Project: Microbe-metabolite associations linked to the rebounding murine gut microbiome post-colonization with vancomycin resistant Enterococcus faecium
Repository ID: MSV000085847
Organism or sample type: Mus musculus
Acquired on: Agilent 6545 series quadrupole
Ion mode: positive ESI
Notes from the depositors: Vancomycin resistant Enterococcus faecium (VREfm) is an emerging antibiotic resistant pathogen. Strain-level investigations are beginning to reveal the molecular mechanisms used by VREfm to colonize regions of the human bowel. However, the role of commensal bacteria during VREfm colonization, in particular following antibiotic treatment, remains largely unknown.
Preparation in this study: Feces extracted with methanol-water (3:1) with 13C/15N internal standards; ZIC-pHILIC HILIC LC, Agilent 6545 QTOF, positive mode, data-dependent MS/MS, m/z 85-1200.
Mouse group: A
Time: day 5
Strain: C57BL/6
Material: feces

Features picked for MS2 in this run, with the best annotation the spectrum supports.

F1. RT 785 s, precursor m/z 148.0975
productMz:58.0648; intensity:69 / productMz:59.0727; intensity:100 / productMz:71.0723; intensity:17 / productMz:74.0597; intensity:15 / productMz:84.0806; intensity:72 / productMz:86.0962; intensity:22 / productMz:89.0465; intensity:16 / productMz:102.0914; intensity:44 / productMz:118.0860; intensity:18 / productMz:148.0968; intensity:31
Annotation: Ion formula C6H14NO3+; adduct and structure open.
Assigned peaks: 148.0968: precursor; 118.0860: C5H12NO2+ loss of CH2O; 102.0914: C5H12NO+ loss of CH2O2; 86.0962: C5H12N+ loss of CH2O3; 84.0806: C5H10N+ loss of CH2O2 + H2O; 74.0597: C3H8NO+ loss of C3H6O2; 58.0648: C3H8N+ loss of C3H6O3

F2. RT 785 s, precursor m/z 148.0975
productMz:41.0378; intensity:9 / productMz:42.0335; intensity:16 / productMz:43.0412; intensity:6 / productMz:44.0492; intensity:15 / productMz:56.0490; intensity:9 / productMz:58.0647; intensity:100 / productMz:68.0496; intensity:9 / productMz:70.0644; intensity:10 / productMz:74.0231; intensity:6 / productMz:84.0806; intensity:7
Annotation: Ion formula C6H14NO3+; adduct and structure open.
Assigned peaks: 84.0806: C5H10N+ loss of CH2O2 + H2O; 74.0231: C2H4NO2+ loss of C4H10O; 70.0644: C4H8N+ loss of C2H6O3; 68.0496: C4H6N+ loss of C2H8O3; 58.0647: C3H8N+ loss of C3H6O3; 56.0490: C3H6N+ loss of C3H8O3; 44.0492: C2H6N+ loss of C4H8O3; 42.0335: C2H4N+ loss of C4H10O3; 41.0378: C3H5+ loss of C3H9NO3

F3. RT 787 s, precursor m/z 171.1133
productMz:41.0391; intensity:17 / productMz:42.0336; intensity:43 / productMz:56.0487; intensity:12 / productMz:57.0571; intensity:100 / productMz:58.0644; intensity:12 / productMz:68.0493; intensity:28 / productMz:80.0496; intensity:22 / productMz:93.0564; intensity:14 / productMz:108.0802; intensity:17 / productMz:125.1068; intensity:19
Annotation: Likely formula C8H14N2O2 ([M+H]+, ion C8H15N2O2+).
Assigned peaks: 125.1068: C7H13N2+ loss of CH2O2; 108.0802: C7H10N+ loss of CH5NO2; 93.0564: C6H7N+•; 80.0496: C5H6N+ loss of C3H9NO2; 68.0493: C4H6N+ loss of C4H9NO2; 58.0644: C3H8N+ loss of C5H7NO2; 56.0487: C3H6N+ loss of C5H9NO2; 42.0336: C2H4N+ loss of C6H11NO2; 41.0391: C3H5+ loss of C5H10N2O2

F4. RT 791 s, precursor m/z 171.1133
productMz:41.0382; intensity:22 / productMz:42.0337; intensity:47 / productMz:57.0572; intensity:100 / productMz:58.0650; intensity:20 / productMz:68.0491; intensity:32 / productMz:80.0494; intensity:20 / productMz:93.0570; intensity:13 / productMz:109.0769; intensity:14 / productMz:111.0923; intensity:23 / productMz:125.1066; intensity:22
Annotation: Ion formula C8H15N2O2+; adduct and structure open.
Assigned peaks: 125.1066: C7H13N2+ loss of CH2O2; 111.0923: C6H11N2+ loss of C2H4O2; 93.0570: C6H7N+•; 80.0494: C5H6N+ loss of C3H9NO2; 68.0491: C4H6N+ loss of C4H9NO2; 58.0650: C3H8N+ loss of C5H7NO2; 42.0337: C2H4N+ loss of C6H11NO2; 41.0382: C3H5+ loss of C5H10N2O2

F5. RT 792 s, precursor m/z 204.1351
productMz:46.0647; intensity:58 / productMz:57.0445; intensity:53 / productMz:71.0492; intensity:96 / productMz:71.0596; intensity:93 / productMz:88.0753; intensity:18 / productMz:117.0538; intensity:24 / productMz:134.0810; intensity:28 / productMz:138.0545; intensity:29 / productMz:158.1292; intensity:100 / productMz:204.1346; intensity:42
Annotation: Likely formula C8H17N3O3 ([M+H]+, ion C8H18N3O3+).
Assigned peaks: 204.1346: precursor; 158.1292: C7H16N3O+ loss of CH2O2; 134.0810: C5H12NO3+ loss of C3H6N2; 117.0538: C5H9O3+ loss of C3H9N3; 88.0753: C4H10NO+ loss of C4H8N2O2; 71.0596: C3H7N2+ loss of C5H11NO3; 71.0492: C4H7O+ loss of C4H11N3O2; 57.0445: C2H5N2+ loss of C6H13NO3; 46.0647: C2H8N+ loss of C6H10N2O3

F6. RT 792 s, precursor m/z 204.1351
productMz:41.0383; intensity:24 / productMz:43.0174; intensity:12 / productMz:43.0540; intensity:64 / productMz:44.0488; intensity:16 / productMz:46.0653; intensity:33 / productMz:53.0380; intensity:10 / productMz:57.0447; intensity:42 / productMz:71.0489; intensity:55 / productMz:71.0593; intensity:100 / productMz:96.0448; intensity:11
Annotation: Likely formula C8H17N3O3 ([M+H]+, ion C8H18N3O3+). Likely class: Carboxylic acids and derivatives.
Assigned peaks: 96.0448: C5H6NO+ loss of C3H12N2O2; 71.0593: C3H7N2+ loss of C5H11NO3; 71.0489: C4H7O+ loss of C4H11N3O2; 57.0447: C2H5N2+ loss of C6H13NO3; 53.0380: C4H5+ loss of C4H13N3O3; 46.0653: C2H8N+ loss of C6H10N2O3; 44.0488: C2H6N+ loss of C6H12N2O3; 43.0540: C3H7+ loss of C5H11N3O3; 43.0174: C2H3O+ loss of C6H15N3O2; 41.0383: C3H5+ loss of C5H13N3O3

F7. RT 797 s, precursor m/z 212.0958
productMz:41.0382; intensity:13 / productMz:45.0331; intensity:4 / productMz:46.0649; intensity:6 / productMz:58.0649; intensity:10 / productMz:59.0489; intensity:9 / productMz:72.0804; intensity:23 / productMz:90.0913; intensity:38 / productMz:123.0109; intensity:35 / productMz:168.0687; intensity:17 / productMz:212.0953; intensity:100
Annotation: Ion formula C7H18NO4S+; adduct and structure open. Likely class: Organic sulfonic acids and derivatives.
Assigned peaks: 212.0953: precursor; 168.0687: C5H14NO3S+ loss of C2H4O; 123.0109: C3H7O3S+ loss of C4H11NO; 90.0913: C4H12NO+ loss of C3H6O3S; 72.0804: C4H10N+ loss of C3H8O4S; 59.0489: C3H7O+ loss of C4H11NO3S; 58.0649: C3H8N+ loss of C4H10O4S; 46.0649: C2H8N+ loss of C5H10O4S; 45.0331: C2H5O+ loss of C5H13NO3S; 41.0382: C3H5+ loss of C4H13NO4S

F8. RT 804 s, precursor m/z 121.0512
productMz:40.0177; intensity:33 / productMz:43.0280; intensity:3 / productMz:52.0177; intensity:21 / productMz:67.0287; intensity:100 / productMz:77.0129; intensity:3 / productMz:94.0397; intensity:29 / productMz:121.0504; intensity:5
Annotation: Purine, C5H4N4, [M+H]+, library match (level 2). SMILES c1ncc2nc[nH]c2n1. (Organoheterocyclic compounds / Imidazopyrimidines).
Assigned peaks: 121.0504: precursor; 94.0397: C4H4N3+ loss of HCN; 67.0287: C3H3N2+ loss of C2H2N2; 52.0177: C3H2N+ loss of C2H3N3; 40.0177: C2H2N+ loss of C3H3N3
